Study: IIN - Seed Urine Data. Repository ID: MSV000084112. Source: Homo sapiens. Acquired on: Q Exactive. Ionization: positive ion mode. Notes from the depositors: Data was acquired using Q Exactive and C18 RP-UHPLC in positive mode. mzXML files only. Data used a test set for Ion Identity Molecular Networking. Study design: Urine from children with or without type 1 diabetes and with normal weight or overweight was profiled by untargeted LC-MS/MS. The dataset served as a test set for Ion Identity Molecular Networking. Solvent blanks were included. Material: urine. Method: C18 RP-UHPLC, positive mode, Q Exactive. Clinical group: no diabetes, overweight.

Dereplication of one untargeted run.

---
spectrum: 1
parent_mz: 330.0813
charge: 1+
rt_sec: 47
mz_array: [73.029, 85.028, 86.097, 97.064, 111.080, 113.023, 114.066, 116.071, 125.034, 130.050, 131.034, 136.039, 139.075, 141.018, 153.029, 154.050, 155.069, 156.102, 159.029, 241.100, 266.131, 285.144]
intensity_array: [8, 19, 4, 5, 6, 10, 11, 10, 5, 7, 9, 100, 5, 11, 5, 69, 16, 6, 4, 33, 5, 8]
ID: C13H16NO9+; most likely C13H15NO9 as [M+H]+. No structure assigned. (p = 0.95).
Peaks:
  159.029 C6H7O5+
  154.050 C7H8NO3+
  141.018 C6H5O4+
  139.075 C8H11O2+
  136.039 C7H6NO2+
  131.034 C5H7O4+
  130.050 C5H8NO3+
  116.071 C5H10NO2+
  113.023 C5H5O3+
  111.080 C7H11O+
  97.064 C6H9O+
  86.097 C5H12N+
  85.028 C4H5O2+
  73.029 C3H5O2+

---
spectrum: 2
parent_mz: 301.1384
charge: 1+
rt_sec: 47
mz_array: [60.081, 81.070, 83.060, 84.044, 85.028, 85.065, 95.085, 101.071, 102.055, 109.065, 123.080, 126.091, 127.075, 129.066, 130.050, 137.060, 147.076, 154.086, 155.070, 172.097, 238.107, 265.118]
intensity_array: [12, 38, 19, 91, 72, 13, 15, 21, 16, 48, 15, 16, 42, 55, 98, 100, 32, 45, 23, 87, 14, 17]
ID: C13H21N2O6+; most likely C13H20N2O6 as [M+H]+. No structure assigned. (p = 0.94).
Peaks:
  265.118 C13H17N2O4+ (loss of 2 H2O)
  238.107 C12H16NO4+ (loss of CH5NO2)
  172.097 C8H14NO3+
  155.070 C8H11O3+
  154.086 C8H12NO2+
  147.076 C5H11N2O3+
  137.060 C8H9O2+
  130.050 C5H8NO3+
  129.066 C5H9N2O2+
  127.075 C7H11O2+
  126.091 C7H12NO+
  123.080 C8H11O+
  109.065 C7H9O+
  102.055 C4H8NO2+
  101.071 C4H9N2O+
  95.085 C7H11+
  85.065 C5H9O+
  85.028 C4H5O2+
  84.044 C4H6NO+
  83.060 C4H7N2+
  81.070 C6H9+
  60.081 C3H10N+

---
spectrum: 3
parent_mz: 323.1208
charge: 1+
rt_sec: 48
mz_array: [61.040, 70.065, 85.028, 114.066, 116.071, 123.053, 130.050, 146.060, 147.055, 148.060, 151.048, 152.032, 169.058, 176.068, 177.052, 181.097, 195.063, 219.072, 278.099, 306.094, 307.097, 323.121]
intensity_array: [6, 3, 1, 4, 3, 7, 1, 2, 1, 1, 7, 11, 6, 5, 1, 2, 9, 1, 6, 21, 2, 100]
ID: C13H20N2NaO6+; most likely C13H20N2O6 as [M+Na]+. No structure assigned. Class: Carboxylic acids and derivatives. (p = 0.97).
Peaks:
  323.121 C13H20N2NaO6+ (precursor)
  306.094 C13H17NNaO6+ (loss of NH3)
  278.099 C12H17NNaO5+ (loss of CH3NO)
  195.063 C8H12NaO4+
  181.097 C9H13N2O2+
  177.052 C8H10NaO3+
  176.068 C8H11NNaO2+
  169.058 C5H10N2NaO3+
  152.032 C5H7NNaO3+
  151.048 C5H8N2NaO2+
  148.060 C5H10NO4+
  147.055 C8H7N2O+
  146.060 C9H8NO+
  130.050 C5H8NO3+
  123.053 C4H8N2NaO+
  116.071 C5H10NO2+
  85.028 C4H5O2+
  70.065 C4H8N+

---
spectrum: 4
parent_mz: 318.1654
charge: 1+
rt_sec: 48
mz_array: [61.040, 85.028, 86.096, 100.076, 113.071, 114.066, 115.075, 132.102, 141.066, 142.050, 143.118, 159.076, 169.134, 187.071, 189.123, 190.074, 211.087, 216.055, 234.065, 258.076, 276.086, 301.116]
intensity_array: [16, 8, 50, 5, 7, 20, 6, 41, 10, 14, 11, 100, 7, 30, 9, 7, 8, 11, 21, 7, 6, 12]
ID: C13H24N3O6+; most likely C13H23N3O6 as [M+H]+. No structure assigned. (p = 0.92).
Peaks:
  189.123 C8H17N2O3+
  187.071 C7H11N2O4+
  169.134 C9H17N2O+
  159.076 C6H11N2O3+
  143.118 C7H15N2O+
  142.050 C6H8NO3+
  141.066 C6H9N2O2+
  132.102 C6H14NO2+
  115.075 C6H11O2+
  114.066 C4H8N3O+
  113.071 C5H9N2O+
  100.076 C5H10NO+
  86.096 C5H12N+
  85.028 C4H5O2+

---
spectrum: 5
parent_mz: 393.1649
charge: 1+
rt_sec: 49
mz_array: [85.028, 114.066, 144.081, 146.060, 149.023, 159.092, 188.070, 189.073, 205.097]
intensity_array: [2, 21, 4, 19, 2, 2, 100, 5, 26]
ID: No annotation.

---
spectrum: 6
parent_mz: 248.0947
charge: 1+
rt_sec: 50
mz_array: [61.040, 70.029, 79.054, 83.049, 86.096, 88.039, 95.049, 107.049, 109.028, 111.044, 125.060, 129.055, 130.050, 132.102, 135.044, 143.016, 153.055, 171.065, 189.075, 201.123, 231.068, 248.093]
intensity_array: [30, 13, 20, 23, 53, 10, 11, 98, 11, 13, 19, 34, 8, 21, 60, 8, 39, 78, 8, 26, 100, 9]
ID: The ion is C10H18NO4S+. (p = 0.97).
Peaks:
  248.093 C10H18NO4S+ (precursor)
  231.068 C10H15O4S+ (loss of NH3)
  171.065 C8H11O4+ (loss of C2H7NS)
  153.055 C8H9O3+ (loss of C2H9NOS)
  143.016 C6H7O2S+
  135.044 C8H7O2+
  129.055 C6H9O3+
  125.060 C7H9O2+
  111.044 C6H7O2+
  109.028 C6H5O2+
  107.049 C7H7O+
  95.049 C6H7O+
  83.049 C5H7O+
  79.054 C6H7+

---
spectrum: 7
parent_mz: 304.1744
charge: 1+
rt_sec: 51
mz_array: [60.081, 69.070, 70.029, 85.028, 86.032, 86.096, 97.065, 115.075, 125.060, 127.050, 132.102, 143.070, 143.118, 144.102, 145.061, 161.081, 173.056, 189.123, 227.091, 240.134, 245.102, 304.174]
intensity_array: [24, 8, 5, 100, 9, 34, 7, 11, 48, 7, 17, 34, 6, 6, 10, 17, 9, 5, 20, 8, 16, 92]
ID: [M+H]+ of CAR 7:1;O2, C14H25NO6 (rule-based lipid annotation).
Peaks:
  304.174 C14H26NO6+ (precursor)
  245.102 C11H17O6+ (loss of C3H9N)
  227.091 C11H15O5+ (loss of C3H11NO)
  161.081 C7H13O4+
  144.102 C7H14NO2+
  143.070 C7H11O3+
  132.102 C6H14NO2+
  125.060 C7H9O2+
  115.075 C6H11O2+
  97.065 C6H9O+
  86.096 C5H12N+
  85.028 C4H5O2+
  70.029 C3H4NO+
  69.070 C5H9+
  60.081 C3H10N+

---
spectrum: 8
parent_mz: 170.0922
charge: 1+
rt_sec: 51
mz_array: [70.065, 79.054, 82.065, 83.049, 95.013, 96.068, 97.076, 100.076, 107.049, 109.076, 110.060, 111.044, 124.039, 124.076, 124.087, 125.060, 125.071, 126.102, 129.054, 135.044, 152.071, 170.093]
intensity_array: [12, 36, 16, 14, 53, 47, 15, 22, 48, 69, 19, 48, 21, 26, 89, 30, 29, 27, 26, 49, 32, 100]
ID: C7H12N3O2+; most likely C7H11N3O2 as [M+H]+. No structure assigned. (p = 0.99).
Peaks:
  170.093 C7H12N3O2+ (precursor)
  126.102 C6H12N3+ (loss of CO2)
  125.071 C6H9N2O+ (loss of CH3NO)
  124.087 C6H10N3+ (loss of CH2O2)
  124.039 C6H6NO2+ (loss of CH6N2)
  111.044 C6H7O2+ (loss of CH5N3)
  110.060 C6H8NO+ (loss of CH4N2O)
  109.076 C6H9N2+ (loss of CH3NO2)
  100.076 C5H10NO+ (loss of C2H2N2O)
  97.076 C5H9N2+ (loss of C2H3NO2)
  95.013 C5H3O2+ (loss of C2H9N3)
  83.049 C5H7O+ (loss of C2H5N3O)
  82.065 C5H8N+ (loss of C2H4N2O2)
  79.054 C6H7+ (loss of CH5N3O2)
  70.065 C4H8N+
Chance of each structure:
  1-Methyl-L-histidine, Cn1cnc(CC(N)C(=O)O)c1 as [M+H]+ (0.17)
  3-methylhistidine, C[n+]1c[nH]cc1CC(N)C(=O)O as [M+H]+ (0.08)
  other (0.75)
